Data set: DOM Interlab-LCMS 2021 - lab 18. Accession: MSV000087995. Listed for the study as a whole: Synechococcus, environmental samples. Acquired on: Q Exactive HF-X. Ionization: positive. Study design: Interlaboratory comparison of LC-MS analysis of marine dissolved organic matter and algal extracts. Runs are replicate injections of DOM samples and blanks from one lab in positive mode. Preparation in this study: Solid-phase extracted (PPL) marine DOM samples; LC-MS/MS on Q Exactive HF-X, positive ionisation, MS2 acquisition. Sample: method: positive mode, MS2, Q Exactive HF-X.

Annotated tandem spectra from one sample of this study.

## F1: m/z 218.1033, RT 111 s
138.055 [100] "C7H8NO2+"
188.092 [81] "C8H14NO4+"
126.055 [56] "C6H8NO2+"
128.071 [51] "C6H10NO2+"
72.081 [41] "C4H10N+"
170.081 [39] "C8H12NO3+"
146.081 [33] "C6H12NO3+"
111.044 [33] "C6H7O2+"
110.060 [28] "C6H8NO+"
218.103 [28] "precursor"
84.045 [27] "C4H6NO+"
155.070 [24] "C8H11O3+"
158.081 [24] "C7H12NO3+"
116.071 [22] "C5H10NO2+"
-> Composition C9H16NO5+; not identified further. Possibly formed in the source. Confidence 1.00.

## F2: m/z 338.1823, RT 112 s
160.097 [100] "C7H14NO3+"
338.180 [63] "precursor"
336.181 [41]
196.064 [39]
306.155 [39] "C13H24NO7+"
162.113 [38] "C7H16NO3+"
204.138 [28] "C13H18NO+"
321.109 [28]
98.061 [23] "C5H8NO+"
74.061 [23] "C3H8NO+"
144.102 [21] "C7H14NO2+"
320.107 [20]
174.113 [19] "C8H16NO3+"
118.087 [19] "C5H12NO2+"
-> Likely formula C14H27NO8 ([M+H]+, ion C14H28NO8+). Likely class: Organooxygen compounds. Confidence 0.94.

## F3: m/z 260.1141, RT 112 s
260.113 [100] "precursor"
214.107 [27] "C10H16NO4+"
152.071 [16] "C8H10NO2+"
182.081 [12] "C9H12NO3+"
70.066 [9] "C4H8N+"
154.086 [8] "C8H12NO2+"
160.097 [8] "C7H14NO3+"
224.092 [7] "C11H14NO4+"
200.092 [6] "C9H14NO4+"
186.076 [5] "C8H12NO4+"
162.076 [5] "C6H12NO4+"
212.092 [5] "C10H14NO4+"
242.102 [5] "C11H16NO5+"
116.071 [4] "C5H10NO2+"
-> Likely formula C11H17NO6 ([M+H]+, ion C11H18NO6+). Likely class: Carboxylic acids and derivatives. Confidence 0.93.

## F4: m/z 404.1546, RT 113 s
404.152 [100] "precursor"
372.126 [17] "C14H23NNaO9+"
259.129 [5]
126.055 [3] "C6H8NO2+"
402.135 [3]
170.081 [3] "C8H12NO3+"
373.130 [2]
258.095 [2] "C9H17NNaO6+"
402.168 [2]
128.071 [2] "C6H10NO2+"
111.044 [2] "C6H7O2+"
226.069 [2] "C8H13NNaO5+"
194.082 [2] "C10H12NO3+"
70.066 [2] "C4H8N+"
-> Likely formula C15H27NO10 ([M+Na]+, ion C15H27NNaO10+). Likely class: Organooxygen compounds. Confidence 0.97.

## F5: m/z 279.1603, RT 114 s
149.023 [100] "C8H5O3+"
150.027 [9]
248.113 [5]
277.155 [5]
-> Likely formula C16H22O4 ([M+H]+, ion C16H23O4+). Likely class: Benzene and substituted derivatives. Confidence 0.98.
Candidates for C16H22O4 [M+H]+, with the chance of each: Dibutyl phthalate, CCCCOC(=O)c1ccccc1C(=O)OCCCC (24%) | Diisobutyl phthalate, CC(C)COC(=O)c1ccccc1C(=O)OCC(C)C (5%) | Butyl isobutyl phthalate, CCCCOC(=O)c1ccccc1C(=O)OCC(C)C (3%) | something else (68%)

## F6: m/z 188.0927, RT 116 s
188.092 [100] "precursor"
86.097 [89] "C5H12N+"
128.071 [68] "C6H10NO2+"
84.045 [55] "C4H6NO+"
146.081 [45] "C6H12NO3+"
163.940 [44]
126.055 [36] "C6H8NO2+"
111.044 [35] "C6H7O2+"
170.081 [34] "C8H12NO3+"
85.029 [33] "C4H5O2+"
186.113 [33]
110.060 [26] "C6H8NO+"
83.050 [23] "C5H7O+"
86.061 [23] "C4H8NO+"
-> Composition C8H14NO4+; not identified further. Confidence 0.97.

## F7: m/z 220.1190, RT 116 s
188.092 [100] "C8H14NO4+"
218.118 [87]
128.071 [59] "C6H10NO2+"
138.055 [50] "C7H8NO2+"
72.081 [46] "C4H10N+"
188.128 [43]
170.081 [40] "C8H12NO3+"
146.081 [39] "C6H12NO3+"
156.102 [34] "C8H14NO2+"
126.055 [33] "C6H8NO2+"
111.044 [28] "C6H7O2+"
83.050 [26] "C5H7O+"
110.060 [26] "C6H8NO+"
84.045 [24] "C4H6NO+"
-> Likely formula C9H17NO5 ([M+H]+, ion C9H18NO5+). Likely class: Organooxygen compounds. Confidence 0.95.

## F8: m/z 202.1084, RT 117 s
202.107 [100] "precursor"
126.055 [72] "C6H8NO2+"
142.086 [63] "C7H12NO2+"
138.055 [63] "C7H8NO2+"
84.045 [61] "C4H6NO+"
128.071 [60] "C6H10NO2+"
200.237 [53]
184.097 [45] "C9H14NO3+"
200.128 [42]
186.113 [40]
140.071 [40] "C7H10NO2+"
130.086 [39] "C6H12NO2+"
83.050 [36] "C5H7O+"
111.044 [35] "C6H7O2+"
-> Composition C9H16NO4+; not identified further. Confidence 1.00.

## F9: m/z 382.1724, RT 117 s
138.055 [100] "C7H8NO2+"
204.087 [91] "C8H14NO5+"
190.108 [53] "C8H16NO4+"
186.076 [51] "C8H12NO4+"
126.055 [48] "C6H8NO2+"
168.066 [47] "C8H10NO3+"
144.066 [26] "C6H10NO3+"
363.119 [25]
380.168 [22]
365.134 [22]
365.100 [18]
380.208 [16]
337.099 [16]
110.060 [16] "C6H8NO+"
-> Likely formula C15H27NO10 ([M+H]+, ion C15H28NO10+). Likely class: Organooxygen compounds. Confidence 0.94.

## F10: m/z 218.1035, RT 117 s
138.055 [100] "C7H8NO2+"
111.044 [48] "C6H7O2+"
155.070 [48] "C8H11O3+"
126.055 [47] "C6H8NO2+"
218.103 [37] "precursor"
173.081 [35] "C8H13O4+"
99.045 [34] "C5H7O2+"
168.066 [32] "C8H10NO3+"
102.092 [28] "C5H12NO+"
116.071 [28] "C5H10NO2+"
128.071 [25] "C6H10NO2+"
84.045 [24] "C4H6NO+"
83.050 [23] "C5H7O+"
72.081 [23] "C4H10N+"
-> Composition C9H16NO5+; not identified further. Confidence 1.00.

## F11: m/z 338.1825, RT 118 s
338.180 [100] "precursor"
160.097 [71] "C7H14NO3+"
306.155 [62] "C13H24NO7+"
204.138 [47] "C13H18NO+"
162.113 [29] "C7H16NO3+"
336.180 [25]
105.070 [25] "C8H9+"
308.135 [24] "C12H22NO8+"
320.170 [24] "C14H26NO7+"
144.102 [21] "C7H14NO2+"
187.112 [21] "C13H15O+"
118.087 [19] "C5H12NO2+"
146.081 [18] "C6H12NO3+"
74.061 [18] "C3H8NO+"
-> Likely formula C14H27NO8 ([M+H]+, ion C14H28NO8+). Likely class: Organooxygen compounds. Confidence 0.96.

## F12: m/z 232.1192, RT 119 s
102.055 [100] "C4H8NO2+"
162.076 [63] "C6H12NO4+"
104.071 [45] "C4H10NO2+"
232.118 [29] "precursor"
173.092 [25]
124.040 [23] "C6H6NO2+"
184.061 [22] "C8H10NO4+"
195.077 [22]
126.055 [20] "C6H8NO2+"
138.055 [16] "C7H8NO2+"
201.087 [16]
111.044 [15] "C6H7O2+"
130.086 [14] "C6H12NO2+"
128.071 [13] "C6H10NO2+"
-> Composition C10H18NO5+; not identified further. Confidence 0.96.

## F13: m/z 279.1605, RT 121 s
149.024 [100] "C8H5O3+"
150.027 [8]
277.154 [8]
136.062 [6]
172.051 [5]
213.124 [5]
277.116 [5]
262.967 [5]
248.113 [5]
261.124 [4]
-> Likely formula C16H22O4 ([M+H]+, ion C16H23O4+). Likely class: Benzene and substituted derivatives. Confidence 0.96.
Candidates for C16H22O4 [M+H]+, with the chance of each: Dibutyl phthalate, CCCCOC(=O)c1ccccc1C(=O)OCCCC (24%) | Butyl isobutyl phthalate, CCCCOC(=O)c1ccccc1C(=O)OCC(C)C (17%) | Octyl hydrogen phthalate, CCCCCCCCOC(=O)c1ccccc1C(=O)O (4%) | Diisobutyl phthalate, CC(C)COC(=O)c1ccccc1C(=O)OCC(C)C (3%) | something else (52%)

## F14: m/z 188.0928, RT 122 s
188.092 [100] "precursor"
128.071 [71] "C6H10NO2+"
111.044 [69] "C6H7O2+"
84.045 [65] "C4H6NO+"
163.940 [57]
126.055 [50] "C6H8NO2+"
116.071 [40] "C5H10NO2+"
127.039 [39] "C6H7O3+"
83.050 [38] "C5H7O+"
85.029 [37] "C4H5O2+"
60.045 [33] "C2H6NO+"
170.081 [33] "C8H12NO3+"
69.034 [31] "C4H5O+"
186.113 [31]
-> Composition C8H14NO4+; not identified further. Confidence 1.00.

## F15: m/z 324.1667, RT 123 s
146.081 [100] "C6H12NO3+"
322.164 [58]
292.140 [47] "C12H22NO7+"
324.162 [35] "precursor"
322.200 [34]
305.114 [24]
307.129 [21]
130.087 [18] "C6H12NO2+"
128.071 [17] "C6H10NO2+"
84.045 [16] "C4H6NO+"
74.061 [15] "C3H8NO+"
85.029 [14] "C4H5O2+"
306.154 [13] "C13H24NO7+"
307.094 [12]
-> Likely formula C13H25NO8 ([M+H]+, ion C13H26NO8+). Likely class: Organooxygen compounds. Confidence 0.96.

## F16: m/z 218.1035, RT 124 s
155.070 [100] "C8H11O3+"
111.044 [96] "C6H7O2+"
126.055 [83] "C6H8NO2+"
138.055 [81] "C7H8NO2+"
218.103 [79] "precursor"
72.081 [75] "C4H10N+"
173.081 [68] "C8H13O4+"
216.123 [53]
128.071 [49] "C6H10NO2+"
168.066 [48] "C8H10NO3+"
84.045 [45] "C4H6NO+"
142.086 [41] "C7H12NO2+"
188.092 [35] "C8H14NO4+"
99.045 [35] "C5H7O2+"
-> Composition C9H16NO5+; not identified further. Confidence 0.99.

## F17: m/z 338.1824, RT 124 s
338.180 [100] "precursor"
160.097 [65] "C7H14NO3+"
306.155 [30] "C13H24NO7+"
320.171 [30] "C14H26NO7+"
336.181 [28]
118.087 [28] "C5H12NO2+"
74.061 [23] "C3H8NO+"
144.102 [20] "C7H14NO2+"
321.109 [15]
58.066 [15] "C3H8N+"
98.061 [14] "C5H8NO+"
146.081 [11] "C6H12NO3+"
126.055 [11] "C6H8NO2+"
84.045 [11] "C4H6NO+"
-> Composition C14H28NO8+; not identified further. Likely class: Organooxygen compounds. Confidence 1.00.

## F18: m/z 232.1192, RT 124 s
232.118 [100] "precursor"
126.055 [57] "C6H8NO2+"
162.076 [56] "C6H12NO4+"
111.044 [52] "C6H7O2+"
102.055 [48] "C4H8NO2+"
74.061 [45] "C3H8NO+"
84.045 [31] "C4H6NO+"
128.071 [30] "C6H10NO2+"
104.071 [30] "C4H10NO2+"
140.071 [28] "C7H10NO2+"
130.086 [27] "C6H12NO2+"
83.050 [27] "C5H7O+"
214.107 [24] "C10H16NO4+"
85.029 [24] "C4H5O2+"
-> Best ion formula, uncertain: C10H18NO5+. Confidence 0.84.

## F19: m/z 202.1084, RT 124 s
202.107 [100] "precursor"
130.086 [75] "C6H12NO2+"
142.086 [72] "C7H12NO2+"
126.055 [53] "C6H8NO2+"
200.237 [50]
128.071 [50] "C6H10NO2+"
200.128 [47]
70.066 [45] "C4H8N+"
84.045 [43] "C4H6NO+"
200.165 [42]
138.055 [39] "C7H8NO2+"
170.081 [34] "C8H12NO3+"
111.044 [31] "C6H7O2+"
99.045 [30] "C5H7O2+"
-> Composition C9H16NO4+; not identified further. Confidence 1.00.

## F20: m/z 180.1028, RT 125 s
180.102 [100] "precursor"
162.091 [27] "C10H12NO+"
178.123 [26]
121.032 [22]
117.055 [20]
57.034 [13] "C3H5O+"
178.087 [10]
111.969 [9]
148.076 [9] "C9H10NO+"
113.060 [7] "C6H9O2+"
121.065 [6] "C8H9O+"
137.060 [6] "C8H9O2+"
150.055 [5] "C8H8NO2+"
87.045 [5] "C4H7O2+"
-> Composition C10H14NO2+; not identified further. Confidence 0.99.

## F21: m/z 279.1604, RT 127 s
149.023 [100] "C8H5O3+"
248.113 [11]
277.118 [10]
150.027 [8]
277.153 [7]
70.066 [6]
230.102 [6]
261.123 [6]
136.062 [6]
262.968 [5]
126.055 [5]
263.102 [4]
111.044 [4] "C6H7O2+"
138.055 [4]
-> Likely formula C16H22O4 ([M+H]+, ion C16H23O4+). Likely class: Benzene and substituted derivatives. Confidence 0.97.
Candidates for C16H22O4 [M+H]+, with the chance of each: Dibutyl phthalate, CCCCOC(=O)c1ccccc1C(=O)OCCCC (24%) | Diisobutyl phthalate, CC(C)COC(=O)c1ccccc1C(=O)OCC(C)C (5%) | Butyl isobutyl phthalate, CCCCOC(=O)c1ccccc1C(=O)OCC(C)C (3%) | something else (68%)

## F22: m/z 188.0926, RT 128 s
128.071 [100] "C6H10NO2+"
188.092 [89] "precursor"
138.055 [69] "C7H8NO2+"
111.044 [68] "C6H7O2+"
126.055 [67] "C6H8NO2+"
163.940 [59]
84.045 [55] "C4H6NO+"
186.113 [52]
127.039 [48] "C6H7O3+"
144.066 [45] "C6H10NO3+"
170.081 [43] "C8H12NO3+"
60.045 [31] "C2H6NO+"
186.076 [30]
83.050 [30] "C5H7O+"
-> Composition C8H14NO4+; not identified further. Confidence 1.00.

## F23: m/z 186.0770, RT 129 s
138.055 [100] "C7H8NO2+"
144.066 [67] "C6H10NO3+"
126.055 [67] "C6H8NO2+"
186.076 [52] "precursor"
168.066 [36] "C8H10NO3+"
184.133 [36]
163.940 [34]
84.960 [33]
98.061 [26] "C5H8NO+"
111.044 [25] "C6H7O2+"
127.039 [24] "C6H7O3+"
128.071 [22] "C6H10NO2+"
184.097 [22]
114.957 [20]
-> Composition C8H12NO4+; not identified further. Confidence 1.00.

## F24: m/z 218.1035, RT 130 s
140.107 [100] "C8H14NO+"
111.044 [95] "C6H7O2+"
84.081 [82] "C5H10N+"
155.070 [77] "C8H11O3+"
126.055 [77] "C6H8NO2+"
138.055 [73] "C7H8NO2+"
173.081 [53] "C8H13O4+"
142.086 [41] "C7H12NO2+"
128.071 [41] "C6H10NO2+"
170.081 [39] "C8H12NO3+"
168.066 [39] "C8H10NO3+"
156.066 [38] "C7H10NO3+"
84.045 [38] "C4H6NO+"
140.071 [35] "C7H10NO2+"
-> Composition C9H16NO5+; not identified further. Confidence 0.99.

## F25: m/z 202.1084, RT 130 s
130.086 [100] "C6H12NO2+"
202.107 [29] "precursor"
142.086 [20] "C7H12NO2+"
70.066 [16] "C4H8N+"
84.045 [15] "C4H6NO+"
99.045 [14] "C5H7O2+"
138.055 [14] "C7H8NO2+"
126.055 [13] "C6H8NO2+"
125.060 [12] "C7H9O2+"
144.066 [11] "C6H10NO3+"
200.237 [10]
111.044 [10] "C6H7O2+"
83.050 [9] "C5H7O+"
200.128 [8]
-> Composition C9H16NO4+; not identified further. Confidence 1.00.

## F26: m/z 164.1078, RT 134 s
120.081 [100] "C8H10N+"
131.016 [55]
164.107 [14] "precursor"
-> Composition C10H14NO+; not identified further. Confidence 1.00.
Candidates for C10H15NO2 [M+H-H2O]+, with the chance of each: N-Phenyldiethanolamine, OCCN(CCO)c1ccccc1 (18%) | something else (82%)

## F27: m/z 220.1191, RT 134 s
170.081 [100] "C8H12NO3+"
128.071 [61] "C6H10NO2+"
218.118 [42]
120.058 [32] "C8H8O+•"
111.044 [29] "C6H7O2+"
126.055 [24] "C6H8NO2+"
188.092 [18] "C8H14NO4+"
156.066 [11] "C7H10NO3+"
202.123 [10]
110.060 [10] "C6H8NO+"
160.076 [10]
80.027 [9]
175.087 [9]
84.045 [9] "C4H6NO+"
-> Likely formula C9H17NO5 ([M+H]+, ion C9H18NO5+). Likely class: Organooxygen compounds. Confidence 0.96.

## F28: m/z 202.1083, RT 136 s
202.108 [100] "precursor"
144.066 [72] "C6H10NO3+"
111.044 [66] "C6H7O2+"
84.045 [60] "C4H6NO+"
126.055 [54] "C6H8NO2+"
138.055 [51] "C7H8NO2+"
99.045 [46] "C5H7O2+"
142.086 [46] "C7H12NO2+"
83.050 [42] "C5H7O+"
130.086 [41] "C6H12NO2+"
70.066 [41] "C4H8N+"
200.129 [35]
200.237 [34]
113.060 [33] "C6H9O2+"
-> Composition C9H16NO4+; not identified further. Confidence 1.00.

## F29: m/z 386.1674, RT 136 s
155.034 [100] "C7H7O4+"
173.045 [56] "C7H9O5+"
85.029 [20] "C4H5O2+"
111.045 [19] "C6H7O2+"
113.024 [17] "C5H5O3+"
191.055 [15] "C7H11O6+"
170.081 [12] "C8H12NO3+"
70.066 [12]
83.050 [11] "C5H7O+"
127.039 [11] "C6H7O3+"
188.092 [9] "C8H14NO4+"
87.045 [9] "C4H7O2+"
128.071 [9]
129.055 [8] "C6H9O3+"
-> Likely formula C14H24O11 ([M+NH4]+, ion C14H28NO11+). Confidence 0.97.

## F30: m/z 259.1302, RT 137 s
130.086 [100] "C6H12NO2+"
259.130 [44] "precursor"
70.066 [42] "C4H8N+"
185.092 [36] "C8H13N2O3+"
241.118 [32] "C11H17N2O4+"
242.102 [23] "C11H16NO5+"
84.045 [22] "C4H6NO+"
98.061 [18] "C5H8NO+"
257.150 [15]
116.071 [14] "C5H10NO2+"
138.055 [13] "C7H8NO2+"
86.097 [12] "C5H12N+"
128.071 [12] "C6H10NO2+"
102.055 [12] "C4H8NO2+"
-> Composition C11H19N2O5+; not identified further. Likely class: Carboxylic acids and derivatives. Confidence 1.00.
